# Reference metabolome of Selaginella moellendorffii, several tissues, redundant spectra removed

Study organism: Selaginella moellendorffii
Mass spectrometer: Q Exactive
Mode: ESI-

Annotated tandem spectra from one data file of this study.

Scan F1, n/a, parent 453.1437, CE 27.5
strong (>30%): 453.144 [C18H29O11S- precursor]
medium (5-30%): 189.994 [C6H6O5S-•] 80.965 [HO3S-] 79.957
weak (<5%): 273.080 [C12H17O5S-] 371.171 [C18H27O8-] 291.091 [C12H19O6S-] 96.960 [HO4S-] 101.024 [C4H5O3-] 59.014 [C2H3O2-] 71.014 [C3H3O2-] 191.109 209.118 78.959
Annotation: The ion is best explained as C18H29O11S-.

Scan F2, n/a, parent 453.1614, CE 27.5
strong (>30%): 453.160 [C18H29O13- precursor] 71.014 [C3H3O2-] 101.024 [C4H5O3-] 59.014 [C2H3O2-] 89.024 [C3H5O3-] 113.024 [C5H5O3-]
medium (5-30%): 161.046 [C6H9O5-] 85.029 [C4H5O2-] 221.067 [C8H13O7-] 73.029 [C3H5O2-] 119.035 [C4H7O4-] 96.960 179.056 [C6H11O6-] 131.035 [C5H7O4-]
Annotation: Composition C18H29O13-; not identified further.

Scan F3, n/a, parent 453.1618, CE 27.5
strong (>30%): 115.076 [C6H11O2-]
medium (5-30%): 453.160 [C18H29O13- precursor] 59.014 [C2H3O2-] 113.024 [C5H5O3-] 71.014 [C3H3O2-] 75.009 [C2H3O3-] 85.029 [C4H5O2-] 99.009 [C4H3O3-] 337.077 [C12H17O11-]
weak (<5%): 101.024 [C4H5O3-] 277.056 89.024 73.029 319.067
Annotation: Composition C18H29O13-; not identified further.

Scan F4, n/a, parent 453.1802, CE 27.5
strong (>30%): 453.181 [C19H33O10S- precursor] 59.014 [C2H3O2-]
medium (5-30%): 89.024 [C3H5O3-] 101.024 [C4H5O3-] 71.014 [C3H3O2-] 411.169 113.024 [C5H5O3-] 102.986 [C3H3O2S-] 161.101 [C8H17OS-] 58.996 [C2H3S-] 323.153 [C14H27O6S-] 393.159 [C17H29O8S-] 119.035 [C4H7O4-] 85.029 [C4H5O2-]
Annotation: Precursor ion composition C19H33O10S-; no structure assigned.

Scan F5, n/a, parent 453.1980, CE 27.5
strong (>30%): 453.201 [C19H33O12- precursor] 59.014 [C2H3O2-] 101.024 [C4H5O3-] 71.014 [C3H3O2-] 411.188 [C17H31O11-] 85.029 [C4H5O2-]
medium (5-30%): 113.024 [C5H5O3-] 73.029 [C3H5O2-] 161.045 [C6H9O5-] 89.024 [C3H5O3-] 249.134 83.014 [C4H3O2-]
weak (<5%): 333.120 [C14H21O9-] 99.009 [C4H3O3-]
Annotation: Likely formula C19H34O12 ([M-H]-, ion C19H33O12-).

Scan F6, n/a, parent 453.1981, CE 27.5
strong (>30%): 453.198 [C19H33O12- precursor] 101.024 [C4H5O3-] 59.014 [C2H3O2-] 411.187 [C17H31O11-] 71.014 [C3H3O2-] 113.024 [C5H5O3-] 85.029 [C4H5O2-]
medium (5-30%): 73.029 [C3H5O2-] 161.045 [C6H9O5-] 89.024 [C3H5O3-] 83.014 [C4H3O2-] 249.134 [C11H21O6-] 95.014 [C5H3O2-] 159.030 [C6H7O5-]
Annotation: Likely formula C19H34O12 ([M-H]-, ion C19H33O12-).

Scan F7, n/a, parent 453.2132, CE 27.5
strong (>30%): 59.014 [C2H3O2-] 153.092 [C9H13O2-] 249.150 [C15H21O3-]
medium (5-30%): 73.029 [C3H5O2-] 152.084 [C9H12O2-•] 231.139 [C15H19O2-] 71.014 [C3H3O2-] 101.024 [C4H5O3-] 187.113 [C13H15O-] 393.191 [C21H29O7-] 113.024 [C5H5O3-] 161.097 [C11H13O-] 453.214 [C23H33O9- precursor] 125.061 [C7H9O2-]
Annotation: Composition C23H33O9-; not identified further.

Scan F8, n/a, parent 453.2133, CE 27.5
strong (>30%): 59.014 [C2H3O2-] 83.050 [C5H7O-] 249.150 [C15H21O3-]
medium (5-30%): 73.029 [C3H5O2-] 101.024 [C4H5O3-] 175.113 [C12H15O-] 179.108 [C11H15O2-] 71.014 [C3H3O2-] 153.092 [C9H13O2-] 113.024 [C5H5O3-] 89.024 [C3H5O3-] 83.014 [C4H3O2-]
weak (<5%): 149.097 [C10H13O-] 219.139
Annotation: Likely formula C23H34O9 ([M-H]-, ion C23H33O9-).
